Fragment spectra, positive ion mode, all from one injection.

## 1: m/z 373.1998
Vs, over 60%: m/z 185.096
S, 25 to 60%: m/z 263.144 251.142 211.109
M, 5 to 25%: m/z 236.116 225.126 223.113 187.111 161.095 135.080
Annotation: Ion formula C22H29O5+; adduct and structure open. Likely class: Steroids and steroid derivatives. (p = 0.98). tR 4.4 min.
Possible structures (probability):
- 19% CC1CC2C(C(O)CC3(C)C2CCC3(O)C(=O)C=O)C2(C)C=CC(=O)C=C12 as [M+H]+
- 15% CC1(O)CC2C(C(O)CC3(C)C2CCC3(O)C(=O)CO)C2(C)C=CC(=O)C=C12 as [M+H-H2O]+
- 10% CC1CC2C(C(O)CC3(C)C2CCC3(O)C(=O)C(O)O)C2(C)C=CC(=O)C=C12 as [M+H-H2O]+
- 56% not listed
Peak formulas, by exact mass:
- 135.080 C9H11O+
- 161.095 C11H13O+
- 185.096 C13H13O+
- 187.111 C13H15O+
- 223.113 C16H15O+
- 225.126 C16H17O+
- 251.142 C18H19O+
- 263.144 C19H19O+

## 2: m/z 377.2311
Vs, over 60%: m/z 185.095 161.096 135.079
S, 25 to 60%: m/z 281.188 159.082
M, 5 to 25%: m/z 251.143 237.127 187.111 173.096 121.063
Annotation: Ion C22H33O5+, likely [M+H]+ of C22H32O5; structure open. Likely class: Steroids and steroid derivatives. (p = 0.94). tR 4.1 min.
Possible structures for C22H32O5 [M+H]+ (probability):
- 47% CC1CC2C(C(O)CC3(C)C2CCC3(O)C(O)CO)C2(C)C=CC(=O)C=C12
- 7% CC1CC2C(C)CCC(O)(C(=O)CO)CCC(O)C2C2(C)C=CC(=O)C=C12
- 46% not listed
Peak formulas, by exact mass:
- 121.063 C8H9O+
- 135.079 C9H11O+
- 161.096 C11H13O+
- 173.096 C12H13O+
- 185.095 C13H13O+
- 187.111 C13H15O+
- 281.188 C20H25O+ loss of C2H8O4

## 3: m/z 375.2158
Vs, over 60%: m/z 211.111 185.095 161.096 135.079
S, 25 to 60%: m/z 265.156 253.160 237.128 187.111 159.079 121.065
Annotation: Ion C22H31O5+, likely [M+H]+ of C22H30O5; structure open. Likely class: Steroids and steroid derivatives. (p = 0.98). tR 4.4 min.
Possible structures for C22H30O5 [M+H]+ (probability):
- 45% methylprednisolone, CC1CC2C(C(O)CC3(C)C2CCC3(O)C(=O)CO)C2(C)C=CC(=O)C=C12
- 10% C=C1CC2(C)C(=CC1=O)CCC1C2C(O)CC2(C)C1CCC2(O)C(=O)CO
- 7% CC1=CC(=O)C=C2CCC3C(C(O)CC4(C)C3CCC4(O)C(=O)CO)C12C
- 4% CC1CC2=CC(=O)C=CC2(C)C2C(O)CC3(C)C(CCC3(O)C(=O)CO)C12
- 3% CC1=C2CCC3C(C(O)CC4(C)C3CCC4(O)C(=O)CO)C2(C)C=CC1=O
- 31% not listed
Peak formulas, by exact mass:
- 121.065 C8H9O+
- 135.079 C9H11O+
- 159.079 C11H11O+
- 161.096 C11H13O+
- 185.095 C13H13O+
- 187.111 C13H15O+
- 211.111 C15H15O+
- 253.160 C18H21O+
- 265.156 C19H21O+

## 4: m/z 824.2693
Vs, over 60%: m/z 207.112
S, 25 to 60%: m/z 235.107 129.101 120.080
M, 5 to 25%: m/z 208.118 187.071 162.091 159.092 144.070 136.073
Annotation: No confident match or formula. tR 5.1 min.

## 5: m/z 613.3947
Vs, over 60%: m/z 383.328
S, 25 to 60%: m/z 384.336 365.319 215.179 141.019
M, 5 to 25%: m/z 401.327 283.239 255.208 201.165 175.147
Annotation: Ion C33H57O10+, likely [M+H]+ of C33H56O10; structure open. Likely class: Steroids and steroid derivatives. (p = 0.94). tR 5.3 min.
Peak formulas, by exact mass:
- 141.019 C6H5O4+
- 175.147 C13H19+
- 201.165 C15H21+
- 215.179 C16H23+
- 255.208 C19H27+
- 283.239 C21H31+
- 383.328 C27H43O+
- 401.327 C23H45O5+

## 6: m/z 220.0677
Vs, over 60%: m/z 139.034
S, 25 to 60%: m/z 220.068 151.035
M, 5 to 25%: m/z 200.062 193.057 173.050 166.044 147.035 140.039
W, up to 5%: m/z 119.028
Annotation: Ion formula C11H8F2N3+; adduct and structure open. (p = 0.92). tR 3.0 min.
Peak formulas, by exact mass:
- 119.028 C8H4F+
- 139.034 C8H5F2+ loss of C3H3N3
- 147.035 C8H4FN2+ loss of C3H4FN
- 151.035 C9H5F2+ loss of C2H3N3
- 173.050 C10H6FN2+ loss of CH2FN
- 193.057 C10H7F2N2+ loss of HCN
- 200.062 C11H7FN3+ loss of HF
- 220.068 precursor

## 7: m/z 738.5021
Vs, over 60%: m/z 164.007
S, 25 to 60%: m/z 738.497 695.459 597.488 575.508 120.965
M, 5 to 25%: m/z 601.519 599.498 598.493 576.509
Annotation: Ion formula C39H74NNaO8P+; adduct and structure open. Likely class: Glycerophospholipids. (p = 0.98). tR 12.1 min.
Peak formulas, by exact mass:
- 164.007 C2H8NNaO4P+
- 599.498 C37H68NaO4+
- 601.519 C37H70NaO4+
- 695.459 C37H69NaO8P+ loss of C2H5N
- 738.497 precursor

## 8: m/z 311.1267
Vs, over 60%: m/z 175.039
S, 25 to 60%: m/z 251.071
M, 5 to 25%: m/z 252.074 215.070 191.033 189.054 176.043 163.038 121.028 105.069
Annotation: Ion formula C19H19O4+; adduct and structure open. Likely class: Coumarins and derivatives. (p = 1.00). tR 5.0 min.
Peak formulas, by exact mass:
- 105.069 C8H9+
- 121.028 C7H5O2+
- 163.038 C9H7O3+
- 175.039 C10H7O3+
- 189.054 C11H9O3+
- 191.033 C10H7O4+
- 215.070 C13H11O3+ loss of C6H8O
- 251.071 C16H11O3+ loss of C3H8O

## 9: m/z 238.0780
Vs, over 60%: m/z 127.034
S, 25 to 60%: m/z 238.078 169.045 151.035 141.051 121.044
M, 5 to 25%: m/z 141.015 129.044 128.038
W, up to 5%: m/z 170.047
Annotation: Ion C11H10F2N3O+, likely [M+H]+ of C11H9F2N3O; structure open. Likely class: Benzene and substituted derivatives. (p = 0.99). tR 3.0 min.
Possible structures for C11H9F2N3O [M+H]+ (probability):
- 38% Fc1ccc(C2(Cn3cncn3)CO2)c(F)c1
- 62% not listed
Peak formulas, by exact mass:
- 127.034 C7H5F2+
- 141.015 C7H3F2O+ loss of C4H7N3
- 141.051 C8H7F2+ loss of C3H3N3O
- 151.035 C9H5F2+ loss of C2H5N3O
- 169.045 C9H7F2O+ loss of C2H3N3
- 238.078 precursor

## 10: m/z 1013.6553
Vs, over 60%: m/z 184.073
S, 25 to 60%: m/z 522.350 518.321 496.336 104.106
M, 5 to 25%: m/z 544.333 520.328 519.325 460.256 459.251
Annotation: Ion formula C48H100N2NaO14P2+; adduct and structure open. Likely class: Glycerophospholipids. (p = 0.96). tR 6.6 min.
Peak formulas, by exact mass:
- 104.106 C5H14NO+

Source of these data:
Source: Homo sapiens
Instrument: maXis
Material: plasma
Study: S aureus infection biomarkers
